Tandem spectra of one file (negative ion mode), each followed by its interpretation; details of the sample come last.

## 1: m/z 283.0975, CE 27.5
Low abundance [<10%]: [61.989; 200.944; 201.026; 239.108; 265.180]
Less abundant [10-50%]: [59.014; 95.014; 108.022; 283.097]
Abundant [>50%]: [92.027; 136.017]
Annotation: C17H15O4-; most likely C17H16O4 as [M-H]-. No structure assigned.
Peak assignments: m/z 59.014 C2H3O2- | m/z 92.027 C6H4O-• | m/z 95.014 C5H3O2- loss of C12H12O2 | m/z 108.022 C6H4O2-• | m/z 136.017 C7H4O3-• | m/z 239.108 C16H15O2- loss of CO2 | m/z 283.097 C17H15O4- (precursor)

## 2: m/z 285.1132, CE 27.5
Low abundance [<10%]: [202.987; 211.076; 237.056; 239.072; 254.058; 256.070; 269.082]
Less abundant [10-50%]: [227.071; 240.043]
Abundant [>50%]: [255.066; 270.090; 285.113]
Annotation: Ion formula C17H17O4-; adduct and structure open.
Peak assignments: m/z 211.076 C14H11O2- loss of C3H6O2 | m/z 227.071 C14H11O3- loss of C3H6O | m/z 237.056 C15H9O3- loss of C2H8O | m/z 239.072 C15H11O3- loss of C2H6O | m/z 255.066 C15H11O4- loss of C2H6 | m/z 269.082 C16H13O4- loss of CH4 | m/z 270.090 C16H14O4-• | m/z 285.113 C17H17O4- (precursor)

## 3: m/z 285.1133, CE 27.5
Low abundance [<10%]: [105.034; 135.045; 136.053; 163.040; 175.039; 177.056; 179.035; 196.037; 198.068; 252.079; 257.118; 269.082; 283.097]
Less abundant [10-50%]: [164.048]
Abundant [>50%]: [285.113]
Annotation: Ion formula C17H17O4-; adduct and structure open. Class: Stilbenes.
Peak assignments: m/z 105.034 C7H5O- loss of C10H12O3 | m/z 135.045 C8H7O2- loss of C9H10O2 | m/z 136.053 C8H8O2-• | m/z 163.040 C9H7O3- loss of C8H10O | m/z 164.048 C9H8O3-• | m/z 179.035 C9H7O4- loss of C8H10 | m/z 257.118 C16H17O3- loss of CO | m/z 269.082 C16H13O4- loss of CH4 | m/z 285.113 C17H17O4- (precursor)

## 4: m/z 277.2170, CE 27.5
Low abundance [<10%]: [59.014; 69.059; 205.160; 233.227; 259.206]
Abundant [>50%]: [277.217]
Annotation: Ion formula C18H29O2-; adduct and structure open.
Peak assignments: m/z 59.014 C2H3O2- | m/z 205.160 C14H21O- loss of C4H8O | m/z 233.227 C17H29- loss of CO2 | m/z 259.206 C18H27O- loss of H2O | m/z 277.217 C18H29O2- (precursor)

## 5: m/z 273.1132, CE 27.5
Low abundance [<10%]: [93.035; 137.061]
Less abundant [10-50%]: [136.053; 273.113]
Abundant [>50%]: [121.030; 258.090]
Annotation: Ion formula C16H17O4-; adduct and structure open. Class: Stilbenes.
Peak assignments: m/z 93.035 C6H5O- loss of C10H12O3 | m/z 121.030 C7H5O2- loss of C9H12O2 | m/z 136.053 C8H8O2-• | m/z 137.061 C8H9O2- loss of C8H8O2 | m/z 258.090 C15H14O4-• | m/z 273.113 C16H17O4- (precursor)

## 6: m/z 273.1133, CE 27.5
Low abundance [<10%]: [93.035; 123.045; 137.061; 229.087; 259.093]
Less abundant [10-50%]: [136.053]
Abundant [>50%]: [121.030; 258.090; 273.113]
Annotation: Ion formula C16H17O4-; adduct and structure open.
Peak assignments: m/z 93.035 C6H5O- loss of C10H12O3 | m/z 121.030 C7H5O2- loss of C9H12O2 | m/z 123.045 C7H7O2- loss of C9H10O2 | m/z 136.053 C8H8O2-• | m/z 137.061 C8H9O2- loss of C8H8O2 | m/z 229.087 C14H13O3- loss of C2H4O | m/z 258.090 C15H14O4-• | m/z 273.113 C16H17O4- (precursor)

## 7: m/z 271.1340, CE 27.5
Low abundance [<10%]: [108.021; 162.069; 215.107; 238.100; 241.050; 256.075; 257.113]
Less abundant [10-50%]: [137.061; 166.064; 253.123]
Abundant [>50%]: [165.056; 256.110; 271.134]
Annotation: Ion formula C17H19O3-; adduct and structure open.
Peak assignments: m/z 137.061 C8H9O2- loss of C9H10O | m/z 165.056 C9H9O3- loss of C8H10 | m/z 166.064 C9H10O3-• | m/z 215.107 C14H15O2- loss of C3H4O | m/z 253.123 C17H17O2- loss of H2O | m/z 256.110 C16H16O3-• | m/z 271.134 C17H19O3- (precursor)

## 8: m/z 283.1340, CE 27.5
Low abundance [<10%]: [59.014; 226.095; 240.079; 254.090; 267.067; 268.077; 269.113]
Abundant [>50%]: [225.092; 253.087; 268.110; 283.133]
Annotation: Ion formula C18H19O3-; adduct and structure open.
Peak assignments: m/z 225.092 C15H13O2- loss of C3H6O | m/z 253.087 C16H13O3- loss of C2H6 | m/z 268.110 C17H16O3-• | m/z 283.133 C18H19O3- (precursor)

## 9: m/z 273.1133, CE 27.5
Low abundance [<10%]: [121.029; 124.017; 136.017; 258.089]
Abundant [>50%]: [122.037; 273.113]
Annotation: Ion formula C16H17O4-; adduct and structure open. Class: Stilbenes.
Peak assignments: m/z 121.029 C7H5O2- loss of C9H12O2 | m/z 122.037 C7H6O2-• | m/z 136.017 C7H4O3-• | m/z 273.113 C16H17O4- (precursor)

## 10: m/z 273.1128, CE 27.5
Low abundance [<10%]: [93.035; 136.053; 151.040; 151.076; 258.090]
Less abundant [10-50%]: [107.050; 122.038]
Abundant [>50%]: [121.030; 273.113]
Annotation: Ion formula C16H17O4-; adduct and structure open. Class: Stilbenes.
Peak assignments: m/z 93.035 C6H5O- loss of C10H12O3 | m/z 107.050 C7H7O- loss of C9H10O3 | m/z 121.030 C7H5O2- loss of C9H12O2 | m/z 122.038 C7H6O2-• | m/z 136.053 C8H8O2-• | m/z 151.040 C8H7O3- loss of C8H10O | m/z 151.076 C9H11O2- loss of C7H6O2 | m/z 273.113 C16H17O4- (precursor)

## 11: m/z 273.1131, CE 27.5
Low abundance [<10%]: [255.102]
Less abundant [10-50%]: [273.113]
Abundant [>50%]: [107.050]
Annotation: Ion formula C16H17O4-; adduct and structure open. Class: Stilbenes.
Peak assignments: m/z 107.050 C7H7O- loss of C9H10O3 | m/z 255.102 C16H15O3- loss of H2O | m/z 273.113 C16H17O4- (precursor)

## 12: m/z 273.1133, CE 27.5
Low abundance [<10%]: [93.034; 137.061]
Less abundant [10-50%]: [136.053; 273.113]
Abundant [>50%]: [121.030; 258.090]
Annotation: Ion formula C16H17O4-; adduct and structure open. Class: Stilbenes.
Peak assignments: m/z 93.034 C6H5O- loss of C10H12O3 | m/z 121.030 C7H5O2- loss of C9H12O2 | m/z 136.053 C8H8O2-• | m/z 137.061 C8H9O2- loss of C8H8O2 | m/z 258.090 C15H14O4-• | m/z 273.113 C16H17O4- (precursor)

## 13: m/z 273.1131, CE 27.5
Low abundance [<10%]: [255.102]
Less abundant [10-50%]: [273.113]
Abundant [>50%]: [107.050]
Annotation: Ion formula C16H17O4-; adduct and structure open. Class: Stilbenes.
Peak assignments: m/z 107.050 C7H7O- loss of C9H10O3 | m/z 255.102 C16H15O3- loss of H2O | m/z 273.113 C16H17O4- (precursor)

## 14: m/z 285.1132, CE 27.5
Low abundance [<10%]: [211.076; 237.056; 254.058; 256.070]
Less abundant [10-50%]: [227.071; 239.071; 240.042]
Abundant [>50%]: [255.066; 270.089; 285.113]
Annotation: Ion formula C17H17O4-; adduct and structure open.
Peak assignments: m/z 211.076 C14H11O2- loss of C3H6O2 | m/z 227.071 C14H11O3- loss of C3H6O | m/z 239.071 C15H11O3- loss of C2H6O | m/z 255.066 C15H11O4- loss of C2H6 | m/z 270.089 C16H14O4-• | m/z 285.113 C17H17O4- (precursor)

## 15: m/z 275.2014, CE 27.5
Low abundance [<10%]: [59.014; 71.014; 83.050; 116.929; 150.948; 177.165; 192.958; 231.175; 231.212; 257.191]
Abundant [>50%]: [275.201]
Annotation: Ion formula C18H27O2-; adduct and structure open.
Peak assignments: m/z 59.014 C2H3O2- | m/z 71.014 C3H3O2- | m/z 83.050 C5H7O- loss of C13H20O | m/z 177.165 C13H21- loss of C5H6O2 | m/z 231.175 C16H23O- loss of C2H4O | m/z 231.212 C17H27- loss of CO2 | m/z 257.191 C18H25O- loss of H2O | m/z 275.201 C18H27O2- (precursor)

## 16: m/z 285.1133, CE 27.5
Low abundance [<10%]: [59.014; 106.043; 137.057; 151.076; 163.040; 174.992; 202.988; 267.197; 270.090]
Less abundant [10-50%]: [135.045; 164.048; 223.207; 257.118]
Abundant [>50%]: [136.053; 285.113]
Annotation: Ion formula C17H17O4-; adduct and structure open.
Peak assignments: m/z 59.014 C2H3O2- | m/z 135.045 C8H7O2- loss of C9H10O2 | m/z 136.053 C8H8O2-• | m/z 164.048 C9H8O3-• | m/z 257.118 C16H17O3- loss of CO | m/z 285.113 C17H17O4- (precursor)

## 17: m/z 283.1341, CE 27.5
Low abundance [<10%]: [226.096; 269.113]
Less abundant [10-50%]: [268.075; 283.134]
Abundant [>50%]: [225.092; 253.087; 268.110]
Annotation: Ion formula C18H19O3-; adduct and structure open.
Peak assignments: m/z 225.092 C15H13O2- loss of C3H6O | m/z 253.087 C16H13O3- loss of C2H6 | m/z 268.110 C17H16O3-• | m/z 283.134 C18H19O3- (precursor)

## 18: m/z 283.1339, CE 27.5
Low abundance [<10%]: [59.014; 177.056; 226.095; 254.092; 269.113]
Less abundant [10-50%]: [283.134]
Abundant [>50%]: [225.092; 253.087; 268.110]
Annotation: Ion formula C18H19O3-; adduct and structure open.
Peak assignments: m/z 59.014 C2H3O2- | m/z 177.056 C10H9O3- loss of C8H10 | m/z 225.092 C15H13O2- loss of C3H6O | m/z 253.087 C16H13O3- loss of C2H6 | m/z 268.110 C17H16O3-• | m/z 283.134 C18H19O3- (precursor)

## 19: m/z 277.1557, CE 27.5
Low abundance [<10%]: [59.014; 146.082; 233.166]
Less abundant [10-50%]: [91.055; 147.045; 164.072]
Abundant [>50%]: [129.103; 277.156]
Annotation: Ion formula C15H21N2O3-; adduct and structure open. Class: Carboxylic acids and derivatives.
Peak assignments: m/z 91.055 C7H7- loss of C8H14N2O3 | m/z 129.103 C6H13N2O- loss of C9H8O2 | m/z 146.082 C6H12NO3- loss of C9H9N | m/z 147.045 C9H7O2- loss of C6H14N2O | m/z 164.072 C9H10NO2- loss of C6H11NO | m/z 233.166 C14H21N2O- loss of CO2 | m/z 277.156 C15H21N2O3- (precursor)

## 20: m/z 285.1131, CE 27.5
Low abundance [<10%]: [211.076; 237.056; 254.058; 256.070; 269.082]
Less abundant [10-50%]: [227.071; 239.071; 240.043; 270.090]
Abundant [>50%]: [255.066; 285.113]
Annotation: Ion formula C17H17O4-; adduct and structure open.
Peak assignments: m/z 227.071 C14H11O3- loss of C3H6O | m/z 239.071 C15H11O3- loss of C2H6O | m/z 255.066 C15H11O4- loss of C2H6 | m/z 270.090 C16H14O4-• | m/z 285.113 C17H17O4- (precursor)

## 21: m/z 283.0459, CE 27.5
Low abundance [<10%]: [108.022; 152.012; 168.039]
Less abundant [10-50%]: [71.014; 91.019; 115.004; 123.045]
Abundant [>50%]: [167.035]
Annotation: C12H11O8-; most likely C12H12O8 as [M-H]-. No structure assigned. Class: Benzene and substituted derivatives.
Peak assignments: m/z 71.014 C3H3O2- | m/z 115.004 C4H3O4- loss of C8H8O4 | m/z 123.045 C7H7O2- loss of C5H4O6 | m/z 167.035 C8H7O4- loss of C4H4O4
Possible structures for C12H12O8 [M-H]- (probability): COc1cc(C(=O)OC(CC(=O)O)C(=O)O)ccc1O (in silico) 21% | something else 79%

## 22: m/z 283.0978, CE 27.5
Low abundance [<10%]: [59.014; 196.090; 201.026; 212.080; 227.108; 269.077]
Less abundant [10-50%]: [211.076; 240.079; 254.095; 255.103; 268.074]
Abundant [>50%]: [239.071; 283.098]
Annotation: C17H15O4-; most likely C17H16O4 as [M-H]-. No structure assigned.
Peak assignments: m/z 59.014 C2H3O2- | m/z 211.076 C14H11O2- loss of C3H4O2 | m/z 227.108 C15H15O2- loss of C2O2 | m/z 239.071 C15H11O3- loss of C2H4O | m/z 240.079 C15H12O3-• | m/z 254.095 C16H14O3-• | m/z 255.103 C16H15O3- loss of CO | m/z 268.074 C16H12O4-• | m/z 283.098 C17H15O4- (precursor)
Possible structures for C17H16O4 [M-H]- (probability): Cc1ccc(-c2c(C)cc(C)c3c2OCO3)c2c1OCO2 26% | COc1cc2c(c(O)c1C)CCc1c-2ccc(O)c1C=O 8% | something else 66%

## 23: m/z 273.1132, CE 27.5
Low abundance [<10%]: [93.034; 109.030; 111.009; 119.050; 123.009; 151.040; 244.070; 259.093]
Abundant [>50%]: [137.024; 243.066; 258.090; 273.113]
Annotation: Ion formula C16H17O4-; adduct and structure open. Class: Stilbenes.
Peak assignments: m/z 109.030 C6H5O2- loss of C10H12O2 | m/z 137.024 C7H5O3- loss of C9H12O | m/z 243.066 C14H11O4- loss of C2H6 | m/z 258.090 C15H14O4-• | m/z 273.113 C16H17O4- (precursor)

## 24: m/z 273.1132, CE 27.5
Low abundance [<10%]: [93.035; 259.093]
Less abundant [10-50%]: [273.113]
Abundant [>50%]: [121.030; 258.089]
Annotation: Ion formula C16H17O4-; adduct and structure open. Class: Stilbenes.
Peak assignments: m/z 93.035 C6H5O- loss of C10H12O3 | m/z 121.030 C7H5O2- loss of C9H12O2 | m/z 258.089 C15H14O4-• | m/z 273.113 C16H17O4- (precursor)

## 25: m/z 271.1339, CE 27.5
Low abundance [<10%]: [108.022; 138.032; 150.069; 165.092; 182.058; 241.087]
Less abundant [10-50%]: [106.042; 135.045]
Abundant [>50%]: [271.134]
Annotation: Ion formula C17H19O3-; adduct and structure open.
Peak assignments: m/z 106.042 C7H6O-• | m/z 108.022 C6H4O2-• | m/z 135.045 C8H7O2- loss of C9H12O | m/z 150.069 C9H10O2-• | m/z 165.092 C10H13O2- loss of C7H6O | m/z 241.087 C15H13O3- loss of C2H6 | m/z 271.134 C17H19O3- (precursor)

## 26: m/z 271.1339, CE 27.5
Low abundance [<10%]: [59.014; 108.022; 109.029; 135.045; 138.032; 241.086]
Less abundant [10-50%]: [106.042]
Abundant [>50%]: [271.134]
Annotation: Ion formula C17H19O3-; adduct and structure open.
Peak assignments: m/z 106.042 C7H6O-• | m/z 108.022 C6H4O2-• | m/z 138.032 C7H6O3-• | m/z 241.086 C15H13O3- loss of C2H6 | m/z 271.134 C17H19O3- (precursor)

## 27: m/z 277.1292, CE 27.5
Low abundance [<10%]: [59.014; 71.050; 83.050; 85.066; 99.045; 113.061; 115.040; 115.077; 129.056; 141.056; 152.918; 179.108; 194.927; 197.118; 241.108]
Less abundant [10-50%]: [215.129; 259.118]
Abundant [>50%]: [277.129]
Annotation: C12H21O7-; most likely C12H22O7 as [M-H]-. No structure assigned.
Peak assignments: m/z 59.014 C2H3O2- | m/z 71.050 C4H7O- | m/z 83.050 C5H7O- loss of C7H14O6 | m/z 85.066 C5H9O- loss of C7H12O6 | m/z 99.045 C5H7O2- loss of C7H14O5 | m/z 113.061 C6H9O2- loss of C6H12O5 | m/z 115.040 C5H7O3- loss of C7H14O4 | m/z 115.077 C6H11O2- loss of C6H10O5 | m/z 129.056 C6H9O3- loss of C6H12O4 | m/z 141.056 C7H9O3- loss of C5H12O4 | m/z 179.108 C11H15O2- loss of CH6O5 | m/z 197.118 C11H17O3- loss of CH4O4 | m/z 215.129 C11H19O4- loss of CH2O3 | m/z 241.108 C12H17O5- loss of 2 H2O | m/z 259.118 C12H19O6- loss of H2O | m/z 277.129 C12H21O7- (precursor)

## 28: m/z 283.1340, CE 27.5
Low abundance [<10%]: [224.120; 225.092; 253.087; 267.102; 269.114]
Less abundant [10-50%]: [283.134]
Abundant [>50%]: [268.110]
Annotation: Ion formula C18H19O3-; adduct and structure open.
Peak assignments: m/z 225.092 C15H13O2- loss of C3H6O | m/z 253.087 C16H13O3- loss of C2H6 | m/z 268.110 C17H16O3-• | m/z 283.134 C18H19O3- (precursor)

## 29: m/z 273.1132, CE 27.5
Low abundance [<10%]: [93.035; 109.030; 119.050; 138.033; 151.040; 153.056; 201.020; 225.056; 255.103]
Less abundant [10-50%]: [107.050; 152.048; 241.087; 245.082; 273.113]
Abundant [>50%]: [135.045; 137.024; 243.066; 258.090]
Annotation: Ion formula C16H17O4-; adduct and structure open.
Peak assignments: m/z 93.035 C6H5O- loss of C10H12O3 | m/z 107.050 C7H7O- loss of C9H10O3 | m/z 109.030 C6H5O2- loss of C10H12O2 | m/z 119.050 C8H7O- loss of C8H10O3 | m/z 135.045 C8H7O2- loss of C8H10O2 | m/z 137.024 C7H5O3- loss of C9H12O | m/z 151.040 C8H7O3- loss of C8H10O | m/z 152.048 C8H8O3-• | m/z 153.056 C8H9O3- loss of C8H8O | m/z 241.087 C15H13O3- loss of CH4O | m/z 243.066 C14H11O4- loss of C2H6 | m/z 245.082 C14H13O4- loss of C2H4 | m/z 255.103 C16H15O3- loss of H2O | m/z 258.090 C15H14O4-• | m/z 273.113 C16H17O4- (precursor)

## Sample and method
Species named by the depositors: Stemona japonica
MS platform: Q Exactive
Title: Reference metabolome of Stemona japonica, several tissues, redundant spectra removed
